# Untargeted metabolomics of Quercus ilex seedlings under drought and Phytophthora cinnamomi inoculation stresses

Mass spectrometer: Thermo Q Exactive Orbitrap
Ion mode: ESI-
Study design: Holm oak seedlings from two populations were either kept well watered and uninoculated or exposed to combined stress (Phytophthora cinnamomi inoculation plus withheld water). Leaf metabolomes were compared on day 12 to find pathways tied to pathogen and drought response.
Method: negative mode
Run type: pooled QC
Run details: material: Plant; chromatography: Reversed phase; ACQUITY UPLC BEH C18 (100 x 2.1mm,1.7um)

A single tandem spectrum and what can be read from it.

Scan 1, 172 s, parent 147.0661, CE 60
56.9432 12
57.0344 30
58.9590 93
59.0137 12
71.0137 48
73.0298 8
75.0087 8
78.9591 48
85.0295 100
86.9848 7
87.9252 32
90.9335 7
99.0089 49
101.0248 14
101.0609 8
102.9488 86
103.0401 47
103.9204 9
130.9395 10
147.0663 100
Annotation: Ion formula C6H11O4-; adduct and structure open. (p = 0.98)
